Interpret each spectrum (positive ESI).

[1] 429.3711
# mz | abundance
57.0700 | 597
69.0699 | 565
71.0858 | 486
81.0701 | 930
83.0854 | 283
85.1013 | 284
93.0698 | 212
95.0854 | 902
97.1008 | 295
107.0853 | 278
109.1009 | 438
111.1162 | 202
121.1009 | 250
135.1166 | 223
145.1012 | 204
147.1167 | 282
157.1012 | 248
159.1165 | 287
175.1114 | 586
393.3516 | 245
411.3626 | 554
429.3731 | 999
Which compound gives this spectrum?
Level 3: related to the [M+H-H2O]+ ion of cholestan-6-oxo-3,5-diol (LMST01010126), CC(C)CCCC(C)C1CCC2C3CC(=O)C4(O)CC(O)CCC4(C)C3CCC12C, with +C2H4 (+28.0313 Da). That gives C29H49O2+. The link is tentative. RT = 16.3 min.
Peak formulas, by exact mass: 57.0700 C4H9+; 69.0699 C5H9+; 71.0858 C5H11+; 81.0701 C6H9+; 83.0854 C6H11+; 85.1013 C6H13+; 93.0698 C7H9+; 95.0854 C7H11+; 97.1008 C7H13+; 107.0853 C8H11+; 109.1009 C8H13+; 111.1162 C8H15+; 135.1166 C10H15+; 145.1012 C11H13+; 147.1167 C11H15+; 157.1012 C12H13+; 159.1165 C12H15+; 175.1114 C12H15O+; 393.3516 C29H45+ (2 H2O lost); 411.3626 C29H47O+ (H2O lost); 429.3731 C29H49O2+ (precursor)

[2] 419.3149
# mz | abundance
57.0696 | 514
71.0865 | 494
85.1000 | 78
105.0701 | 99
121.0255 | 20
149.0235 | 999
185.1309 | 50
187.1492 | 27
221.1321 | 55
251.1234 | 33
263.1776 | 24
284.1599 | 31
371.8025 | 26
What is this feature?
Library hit: Diisononyl phthalate; C26H42O4; [M+H]+; CC(C)CCCCCCOC(=O)c1ccccc1C(=O)OCCCCCCC(C)C. A positional isomer or stereoisomer could give the same spectrum. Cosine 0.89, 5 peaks. RT = 16.2 min.
Peak formulas, by exact mass: 57.0696 C4H9+; 71.0865 C5H11+; 149.0235 C8H5O3+

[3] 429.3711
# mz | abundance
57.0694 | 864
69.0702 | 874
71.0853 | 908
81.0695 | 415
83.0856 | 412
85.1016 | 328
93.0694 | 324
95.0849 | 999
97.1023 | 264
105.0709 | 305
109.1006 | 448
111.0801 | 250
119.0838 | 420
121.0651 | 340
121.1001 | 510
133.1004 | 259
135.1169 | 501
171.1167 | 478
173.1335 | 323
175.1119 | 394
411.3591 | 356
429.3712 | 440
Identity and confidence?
Ion C29H49O2+, likely [M+H]+ of C29H48O2; structure open. RT = 16.2 min.
Chance of each structure for C29H48O2 [M+H]+: CCC(CCC(C)C1CCC2C3C(=O)C=C4CC(O)CCC4(C)C3CCC12C)C(C)C 46%; Stigmastane-3,6-dione, CCC(CCC(C)C1CCC2C3CC(=O)C4CC(=O)CCC4(C)C3CCC12C)C(C)C 8%; CCC(CCC(C)C1CCC2C3C(C=O)=C4CC(O)CCC4(C)C3CCC12C)C(C)C 4%; CCC(CCC(C)C1CCC2C3C(=O)C(=O)C4CCCCC4(C)C3CCC12C)C(C)C 3%; none of these 39%
Peak formulas, by exact mass: 57.0694 C4H9+; 69.0702 C5H9+; 71.0853 C5H11+; 81.0695 C6H9+; 83.0856 C6H11+; 85.1016 C6H13+; 93.0694 C7H9+; 95.0849 C7H11+; 105.0709 C8H9+; 109.1006 C8H13+; 111.0801 C7H11O+; 121.0651 C8H9O+; 133.1004 C10H13+; 135.1169 C10H15+; 171.1167 C13H15+; 173.1335 C13H17+; 175.1119 C12H15O+; 429.3712 C29H49O2+ (precursor)

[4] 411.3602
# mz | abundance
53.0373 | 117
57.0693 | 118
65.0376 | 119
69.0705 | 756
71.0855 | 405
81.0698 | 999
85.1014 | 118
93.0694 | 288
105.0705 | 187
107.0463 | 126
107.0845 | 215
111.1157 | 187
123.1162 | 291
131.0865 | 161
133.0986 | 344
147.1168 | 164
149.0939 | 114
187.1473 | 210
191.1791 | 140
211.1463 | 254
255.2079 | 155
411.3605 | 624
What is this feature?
Composition C29H47O+; not identified further. Likely class: Steroids and steroid derivatives. RT = 16.3 min.
Chance of each structure for C29H46O [M+H]+: 4alpha-methyl-5alpha-ergosta-8,14,24(28)-trien-3beta-ol, C=C(CCC(C)C1CC=C2C3=C(CCC21C)C1(C)CCC(O)C(C)C1CC3)C(C)C 6%; 4,4-Dimethylcholesta-8,14,24-trienol, CC(C)=CCCC(C)C1CC=C2C3=C(CCC21C)C1(C)CCC(O)C(C)(C)C1CC3 6%; CCC1C(O)CCC2(C)C3=C(CCC12)C1=CCC(C(C)CCC=C(C)C)C1(C)CC3 4%; none of these 84%
Peak formulas, by exact mass: 57.0693 C4H9+; 69.0705 C5H9+; 71.0855 C5H11+; 81.0698 C6H9+; 85.1014 C6H13+; 93.0694 C7H9+; 105.0705 C8H9+; 123.1162 C9H15+; 131.0865 C10H11+; 147.1168 C11H15+; 187.1473 C14H19+; 191.1791 C14H23+; 411.3605 C29H47O+ (precursor)

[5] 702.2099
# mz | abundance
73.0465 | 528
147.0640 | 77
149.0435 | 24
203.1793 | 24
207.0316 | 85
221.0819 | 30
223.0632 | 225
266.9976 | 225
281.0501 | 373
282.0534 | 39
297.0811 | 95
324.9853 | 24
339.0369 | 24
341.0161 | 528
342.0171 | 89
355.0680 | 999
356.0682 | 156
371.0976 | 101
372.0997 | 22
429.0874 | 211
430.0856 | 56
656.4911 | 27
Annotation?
No confident match or formula. RT = 16.2 min

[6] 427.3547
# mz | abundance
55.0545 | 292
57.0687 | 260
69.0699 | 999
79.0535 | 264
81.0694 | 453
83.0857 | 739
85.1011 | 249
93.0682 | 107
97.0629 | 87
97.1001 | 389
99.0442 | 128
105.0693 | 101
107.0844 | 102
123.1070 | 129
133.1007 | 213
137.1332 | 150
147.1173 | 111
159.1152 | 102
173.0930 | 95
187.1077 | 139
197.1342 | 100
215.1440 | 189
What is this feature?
Composition C29H47O2+; not identified further. RT = 16.2 min.
Peak formulas, by exact mass: 55.0545 C4H7+; 69.0699 C5H9+; 79.0535 C6H7+; 81.0694 C6H9+; 83.0857 C6H11+; 85.1011 C6H13+; 99.0442 C5H7O2+; 105.0693 C8H9+; 133.1007 C10H13+; 137.1332 C10H17+; 147.1173 C11H15+; 215.1440 C15H19O+

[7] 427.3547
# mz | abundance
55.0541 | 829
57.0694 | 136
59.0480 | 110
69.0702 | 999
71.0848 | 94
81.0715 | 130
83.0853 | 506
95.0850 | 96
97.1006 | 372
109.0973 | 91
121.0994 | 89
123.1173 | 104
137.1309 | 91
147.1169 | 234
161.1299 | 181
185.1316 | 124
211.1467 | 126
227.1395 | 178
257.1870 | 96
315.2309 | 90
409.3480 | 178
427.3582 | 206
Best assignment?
Composition C29H47O2+; not identified further. RT = 16.1 min.
Peak formulas, by exact mass: 55.0541 C4H7+; 57.0694 C4H9+; 69.0702 C5H9+; 71.0848 C5H11+; 83.0853 C6H11+; 95.0850 C7H11+; 97.1006 C7H13+; 123.1173 C9H15+; 147.1169 C11H15+; 315.2309 C21H31O2+ (C8H16 lost); 409.3480 C29H45O+ (H2O lost); 427.3582 C29H47O2+ (precursor)

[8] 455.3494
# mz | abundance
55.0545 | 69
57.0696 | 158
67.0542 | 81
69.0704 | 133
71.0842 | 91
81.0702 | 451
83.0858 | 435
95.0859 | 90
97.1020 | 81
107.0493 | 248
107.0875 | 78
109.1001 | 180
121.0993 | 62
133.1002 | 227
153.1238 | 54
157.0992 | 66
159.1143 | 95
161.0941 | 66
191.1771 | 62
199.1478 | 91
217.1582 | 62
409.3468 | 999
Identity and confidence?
Composition C30H47O3+; not identified further. RT = 16.3 min.
Peak formulas, by exact mass: 55.0545 C4H7+; 57.0696 C4H9+; 67.0542 C5H7+; 69.0704 C5H9+; 81.0702 C6H9+; 83.0858 C6H11+; 95.0859 C7H11+; 97.1020 C7H13+; 107.0493 C7H7O+; 199.1478 C15H19+; 217.1582 C15H21O+; 409.3468 C29H45O+ (CH2O2 lost)

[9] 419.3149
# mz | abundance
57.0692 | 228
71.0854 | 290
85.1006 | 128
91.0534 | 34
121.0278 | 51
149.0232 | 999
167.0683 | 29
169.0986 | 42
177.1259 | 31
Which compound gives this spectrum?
[M+H]+ of Diisononyl phthalate (C26H42O4); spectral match. CC(C)CCCCCCOC(=O)c1ccccc1C(=O)OCCCCCCC(C)C Ambiguous: Maxacalcitol (C=C1C(=CC=C2CCCC3(C)C2CCC3C(C)OCCC(C)(C)O)CC(O)CC1O) fits too. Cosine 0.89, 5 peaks. RT = 16.1 min.
Peak formulas, by exact mass: 57.0692 C4H9+; 71.0854 C5H11+; 85.1006 C6H13+; 121.0278 C7H5O2+; 149.0232 C8H5O3+

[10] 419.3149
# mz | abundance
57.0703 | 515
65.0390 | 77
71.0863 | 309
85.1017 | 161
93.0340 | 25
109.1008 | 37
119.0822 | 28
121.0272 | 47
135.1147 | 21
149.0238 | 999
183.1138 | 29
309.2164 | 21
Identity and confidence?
C26H42O4, seen as [M+H]+. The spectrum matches Diisononyl phthalate, O=C(OCCCCCCC(C)C)c1ccccc1C(=O)OCCCCCCC(C)C (MSI level 2). Isomers are not excluded. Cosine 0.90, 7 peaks. RT = 16.1 min.
Peak formulas, by exact mass: 57.0703 C4H9+; 65.0390 C5H5+; 71.0863 C5H11+; 85.1017 C6H13+; 93.0340 C6H5O+; 149.0238 C8H5O3+

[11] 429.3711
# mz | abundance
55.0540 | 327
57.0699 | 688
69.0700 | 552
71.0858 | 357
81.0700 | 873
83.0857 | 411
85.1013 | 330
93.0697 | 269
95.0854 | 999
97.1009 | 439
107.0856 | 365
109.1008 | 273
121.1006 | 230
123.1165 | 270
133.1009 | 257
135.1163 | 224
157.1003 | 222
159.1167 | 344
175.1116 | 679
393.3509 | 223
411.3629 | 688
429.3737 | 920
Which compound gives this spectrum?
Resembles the [M+H-H2O]+ spectrum of cholestan-6-oxo-3,5-diol (LMST01010126) (CC(C)CCCC(C)C1CCC2C3CC(=O)C4(O)CC(O)CCC4(C)C3CCC12C, m/z 401.3414); the precursor differs by +C2H4. That gives C29H49O2+. The scaffold is a hypothesis. RT = 16.3 min.
Peak formulas, by exact mass: 55.0540 C4H7+; 57.0699 C4H9+; 69.0700 C5H9+; 71.0858 C5H11+; 81.0700 C6H9+; 83.0857 C6H11+; 85.1013 C6H13+; 93.0697 C7H9+; 95.0854 C7H11+; 97.1009 C7H13+; 107.0856 C8H11+; 109.1008 C8H13+; 123.1165 C9H15+; 133.1009 C10H13+; 135.1163 C10H15+; 157.1003 C12H13+; 159.1167 C12H15+; 175.1116 C12H15O+; 393.3509 C29H45+ (2 H2O lost); 411.3629 C29H47O+ (H2O lost); 429.3737 C29H49O2+ (precursor)

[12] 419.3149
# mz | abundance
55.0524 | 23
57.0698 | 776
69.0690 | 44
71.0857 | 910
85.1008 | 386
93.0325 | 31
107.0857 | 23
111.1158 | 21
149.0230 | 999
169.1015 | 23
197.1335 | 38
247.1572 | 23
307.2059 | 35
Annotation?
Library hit: Diisononyl phthalate; C26H42O4; [M+H]+; CC(C)CCCCCCOC(=O)c1ccccc1C(=O)OCCCCCCC(C)C. Stereochemistry is not determined. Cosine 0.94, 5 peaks. RT = 16.0 min.
Peak formulas, by exact mass: 57.0698 C4H9+; 71.0857 C5H11+; 85.1008 C6H13+; 149.0230 C8H5O3+

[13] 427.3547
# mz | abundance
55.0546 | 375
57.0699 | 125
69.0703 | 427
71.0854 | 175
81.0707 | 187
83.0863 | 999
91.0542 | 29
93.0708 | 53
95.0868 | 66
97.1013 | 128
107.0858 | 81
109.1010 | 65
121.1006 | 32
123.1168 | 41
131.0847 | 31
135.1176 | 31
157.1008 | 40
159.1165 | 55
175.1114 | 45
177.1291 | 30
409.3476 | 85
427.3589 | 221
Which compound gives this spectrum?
Composition C29H47O2+; not identified further. RT = 16.1 min.
Peak formulas, by exact mass: 55.0546 C4H7+; 57.0699 C4H9+; 69.0703 C5H9+; 71.0854 C5H11+; 81.0707 C6H9+; 83.0863 C6H11+; 93.0708 C7H9+; 97.1013 C7H13+; 107.0858 C8H11+; 109.1010 C8H13+; 123.1168 C9H15+; 159.1165 C12H15+; 175.1114 C12H15O+; 409.3476 C29H45O+ (H2O lost); 427.3589 C29H47O2+ (precursor)

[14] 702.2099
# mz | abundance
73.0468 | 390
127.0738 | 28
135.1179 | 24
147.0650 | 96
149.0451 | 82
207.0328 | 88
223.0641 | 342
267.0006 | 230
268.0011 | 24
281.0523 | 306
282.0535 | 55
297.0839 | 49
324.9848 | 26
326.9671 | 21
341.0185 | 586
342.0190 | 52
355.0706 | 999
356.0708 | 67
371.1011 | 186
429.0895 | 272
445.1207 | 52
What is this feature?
No annotation. RT = 16.2 min

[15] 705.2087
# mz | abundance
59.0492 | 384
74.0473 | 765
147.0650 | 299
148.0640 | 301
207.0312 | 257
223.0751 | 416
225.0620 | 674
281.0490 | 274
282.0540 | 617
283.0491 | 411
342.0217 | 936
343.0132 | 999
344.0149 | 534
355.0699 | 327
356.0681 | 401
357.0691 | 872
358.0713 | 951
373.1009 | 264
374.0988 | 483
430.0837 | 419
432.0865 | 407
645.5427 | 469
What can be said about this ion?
No confident match or formula. RT = 16.2 min

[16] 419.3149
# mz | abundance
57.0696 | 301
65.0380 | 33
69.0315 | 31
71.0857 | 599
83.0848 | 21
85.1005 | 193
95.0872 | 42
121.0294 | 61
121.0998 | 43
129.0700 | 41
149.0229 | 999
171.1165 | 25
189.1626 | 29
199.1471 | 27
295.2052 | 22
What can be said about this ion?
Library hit: Diisononyl phthalate; C26H42O4; [M+H]+; CC(C)CCCCCCOC(=O)c1ccccc1C(=O)OCCCCCCC(C)C. Stereochemistry is not determined. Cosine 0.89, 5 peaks. RT = 16.1 min.
Peak formulas, by exact mass: 57.0696 C4H9+; 71.0857 C5H11+; 85.1005 C6H13+; 121.0294 C7H5O2+; 149.0229 C8H5O3+

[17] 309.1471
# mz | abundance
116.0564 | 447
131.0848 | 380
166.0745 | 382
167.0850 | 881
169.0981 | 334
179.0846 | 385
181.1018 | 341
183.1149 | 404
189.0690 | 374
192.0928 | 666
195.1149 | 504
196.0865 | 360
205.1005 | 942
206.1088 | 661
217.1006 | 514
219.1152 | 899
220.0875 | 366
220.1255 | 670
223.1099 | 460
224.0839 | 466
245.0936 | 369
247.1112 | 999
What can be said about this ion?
Composition C20H21O3+; not identified further. RT = 16.0 min.
Peak formulas, by exact mass: 131.0848 C10H11+ (C10H10O3 lost); 167.0850 C13H11+ (C7H10O3 lost); 179.0846 C14H11+ (C6H10O3 lost); 181.1018 C14H13+ (C6H8O3 lost); 189.0690 C15H9+ (C5H12O3 lost); 192.0928 C15H12+•; 205.1005 C16H13+ (C4H8O3 lost); 206.1088 C16H14+•; 217.1006 C17H13+ (C3H8O3 lost); 220.0875 C16H12O+•; 220.1255 C17H16+•; 224.0839 C15H12O2+•; 247.1112 C18H15O+ (C2H6O2 lost)

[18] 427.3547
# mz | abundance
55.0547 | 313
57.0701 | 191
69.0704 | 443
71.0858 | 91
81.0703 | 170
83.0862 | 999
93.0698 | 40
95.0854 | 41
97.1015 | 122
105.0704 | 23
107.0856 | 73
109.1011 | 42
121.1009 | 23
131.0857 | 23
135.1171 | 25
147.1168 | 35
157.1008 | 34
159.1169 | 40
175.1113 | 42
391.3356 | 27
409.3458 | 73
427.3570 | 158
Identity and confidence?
Composition C29H47O2+; not identified further. RT = 16.0 min.
Peak formulas, by exact mass: 55.0547 C4H7+; 57.0701 C4H9+; 69.0704 C5H9+; 71.0858 C5H11+; 81.0703 C6H9+; 83.0862 C6H11+; 95.0854 C7H11+; 97.1015 C7H13+; 107.0856 C8H11+; 109.1011 C8H13+; 175.1113 C12H15O+; 409.3458 C29H45O+ (H2O lost); 427.3570 C29H47O2+ (precursor)

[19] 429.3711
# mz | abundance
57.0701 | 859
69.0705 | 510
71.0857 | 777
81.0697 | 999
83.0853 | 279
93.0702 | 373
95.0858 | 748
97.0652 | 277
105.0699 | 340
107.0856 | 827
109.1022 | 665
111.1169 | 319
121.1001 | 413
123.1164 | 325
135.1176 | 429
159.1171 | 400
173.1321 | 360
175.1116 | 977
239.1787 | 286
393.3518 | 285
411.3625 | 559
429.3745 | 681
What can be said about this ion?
Composition C29H49O2+; not identified further. RT = 16.3 min.
Peak formulas, by exact mass: 57.0701 C4H9+; 69.0705 C5H9+; 71.0857 C5H11+; 81.0697 C6H9+; 83.0853 C6H11+; 93.0702 C7H9+; 95.0858 C7H11+; 97.0652 C6H9O+; 105.0699 C8H9+; 107.0856 C8H11+; 111.1169 C8H15+; 123.1164 C9H15+; 135.1176 C10H15+; 159.1171 C12H15+; 173.1321 C13H17+; 175.1116 C12H15O+; 393.3518 C29H45+ (2 H2O lost); 411.3625 C29H47O+ (H2O lost); 429.3745 C29H49O2+ (precursor)

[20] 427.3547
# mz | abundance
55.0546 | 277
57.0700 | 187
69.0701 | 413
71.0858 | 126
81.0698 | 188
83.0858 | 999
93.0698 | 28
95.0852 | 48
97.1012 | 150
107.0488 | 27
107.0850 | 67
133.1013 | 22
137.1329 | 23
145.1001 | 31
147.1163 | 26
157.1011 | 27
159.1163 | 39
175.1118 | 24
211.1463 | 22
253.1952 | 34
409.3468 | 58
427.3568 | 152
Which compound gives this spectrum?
Composition C29H47O2+; not identified further. Likely class: Steroids and steroid derivatives. RT = 16.1 min.
Peak formulas, by exact mass: 55.0546 C4H7+; 57.0700 C4H9+; 69.0701 C5H9+; 71.0858 C5H11+; 81.0698 C6H9+; 83.0858 C6H11+; 95.0852 C7H11+; 97.1012 C7H13+; 107.0850 C8H11+; 409.3468 C29H45O+ (H2O lost); 427.3568 C29H47O2+ (precursor)

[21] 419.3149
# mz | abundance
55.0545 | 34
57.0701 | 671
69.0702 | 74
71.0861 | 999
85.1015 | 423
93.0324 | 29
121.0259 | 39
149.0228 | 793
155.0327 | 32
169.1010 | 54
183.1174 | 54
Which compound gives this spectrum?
Diisononyl phthalate, C26H42O4, [M+H]+, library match (level 2). SMILES CC(C)CCCCCCOC(=O)c1ccccc1C(=O)OCCCCCCC(C)C Stereochemistry is not determined. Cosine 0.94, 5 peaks. RT = 16.0 min.
Peak formulas, by exact mass: 57.0701 C4H9+; 71.0861 C5H11+; 85.1015 C6H13+; 149.0228 C8H5O3+

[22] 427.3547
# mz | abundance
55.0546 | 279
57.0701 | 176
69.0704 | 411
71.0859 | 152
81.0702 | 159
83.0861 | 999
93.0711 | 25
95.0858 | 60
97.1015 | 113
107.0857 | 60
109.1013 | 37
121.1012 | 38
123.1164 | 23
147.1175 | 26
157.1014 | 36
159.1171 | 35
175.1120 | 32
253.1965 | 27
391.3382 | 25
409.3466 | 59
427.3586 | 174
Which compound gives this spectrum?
Composition C29H47O2+; not identified further. RT = 16.0 min.
Peak formulas, by exact mass: 55.0546 C4H7+; 57.0701 C4H9+; 69.0704 C5H9+; 71.0859 C5H11+; 81.0702 C6H9+; 83.0861 C6H11+; 95.0858 C7H11+; 97.1015 C7H13+; 107.0857 C8H11+; 409.3466 C29H45O+ (H2O lost); 427.3586 C29H47O2+ (precursor)

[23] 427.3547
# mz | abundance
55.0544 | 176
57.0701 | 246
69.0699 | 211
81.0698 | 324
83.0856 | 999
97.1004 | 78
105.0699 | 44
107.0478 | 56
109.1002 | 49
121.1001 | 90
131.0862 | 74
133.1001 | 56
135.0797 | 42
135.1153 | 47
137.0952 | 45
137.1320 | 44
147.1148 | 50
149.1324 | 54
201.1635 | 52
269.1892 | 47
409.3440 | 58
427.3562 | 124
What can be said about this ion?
Composition C29H47O2+; not identified further. Likely class: Steroids and steroid derivatives. RT = 16.1 min.
Peak formulas, by exact mass: 55.0544 C4H7+; 57.0701 C4H9+; 69.0699 C5H9+; 81.0698 C6H9+; 83.0856 C6H11+; 97.1004 C7H13+; 105.0699 C8H9+; 131.0862 C10H11+; 135.0797 C9H11O+; 137.0952 C9H13O+; 137.1320 C10H17+; 149.1324 C11H17+; 201.1635 C15H21+; 269.1892 C19H25O+ (C10H22O lost); 427.3562 C29H47O2+ (precursor)

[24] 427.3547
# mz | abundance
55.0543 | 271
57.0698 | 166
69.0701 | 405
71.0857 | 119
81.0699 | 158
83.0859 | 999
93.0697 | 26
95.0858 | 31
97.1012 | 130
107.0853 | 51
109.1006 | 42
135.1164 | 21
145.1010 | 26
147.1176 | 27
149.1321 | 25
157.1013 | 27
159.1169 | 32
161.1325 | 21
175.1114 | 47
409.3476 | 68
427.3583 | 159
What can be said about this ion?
Ion C29H47O2+, likely [M+H]+ of C29H46O2; structure open. RT = 16.0 min.
Chance of each structure for C29H46O2 [M+H]+: 6-Hydroxystigmasta-4,22-dien-3-one, CCC(C=CC(C)C1CCC2C3CC(O)C4=CC(=O)CCC4(C)C3CCC12C)C(C)C 10%; 7-Oxostigmasterol, CCC(C=CC(C)C1CCC2C3C(=O)C=C4CC(O)CCC4(C)C3CCC12C)C(C)C 10%; CCC(C=CC(C)C1CCC2C3CC(=O)C4CC5OC5CC4(C)C3CCC12C)C(C)C 7%; CCC(C=CC(C)C1CCC2C3CC=C4CC(O)CC(=O)C4(C)C3CCC12C)C(C)C 4%; none of these 69%
Peak formulas, by exact mass: 55.0543 C4H7+; 57.0698 C4H9+; 69.0701 C5H9+; 71.0857 C5H11+; 81.0699 C6H9+; 83.0859 C6H11+; 97.1012 C7H13+; 107.0853 C8H11+; 109.1006 C8H13+; 175.1114 C12H15O+; 409.3476 C29H45O+ (H2O lost); 427.3583 C29H47O2+ (precursor)

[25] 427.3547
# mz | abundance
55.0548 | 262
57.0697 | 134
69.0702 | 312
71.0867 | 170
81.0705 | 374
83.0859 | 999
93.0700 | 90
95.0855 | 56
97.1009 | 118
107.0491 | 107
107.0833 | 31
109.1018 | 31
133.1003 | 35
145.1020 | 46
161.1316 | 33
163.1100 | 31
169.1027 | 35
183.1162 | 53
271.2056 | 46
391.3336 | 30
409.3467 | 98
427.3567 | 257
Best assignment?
Ion C29H47O2+, likely [M+H]+ of C29H46O2; structure open. RT = 16.1 min.
Chance of each structure for C29H46O2 [M+H]+: 6-Hydroxystigmasta-4,22-dien-3-one, CCC(C=CC(C)C1CCC2C3CC(O)C4=CC(=O)CCC4(C)C3CCC12C)C(C)C 10%; 7-Oxostigmasterol, CCC(C=CC(C)C1CCC2C3C(=O)C=C4CC(O)CCC4(C)C3CCC12C)C(C)C 10%; CCC(C=CC(C)C1CCC2C3CC(=O)C4CC5OC5CC4(C)C3CCC12C)C(C)C 7%; CCC(C=CC(C)C1CCC2C3CC=C4CC(O)CC(=O)C4(C)C3CCC12C)C(C)C 4%; none of these 69%
Peak formulas, by exact mass: 55.0548 C4H7+; 57.0697 C4H9+; 69.0702 C5H9+; 81.0705 C6H9+; 83.0859 C6H11+; 93.0700 C7H9+; 95.0855 C7H11+; 97.1009 C7H13+; 107.0491 C7H7O+; 145.1020 C11H13+; 183.1162 C14H15+; 271.2056 C19H27O+ (C10H20O lost); 409.3467 C29H45O+ (H2O lost); 427.3567 C29H47O2+ (precursor)

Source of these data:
Source: Sandwithia guyanensis
Mass spectrometer: 6520 Quadrupole Time-of-Flight LC/MS
Preparation in this study: Bark extract fractionated chromatographically; fractions analysed by LC-MS/MS in positive mode on an Agilent 6520 QTOF.
Run details: fraction: F5; material: bark
Dataset: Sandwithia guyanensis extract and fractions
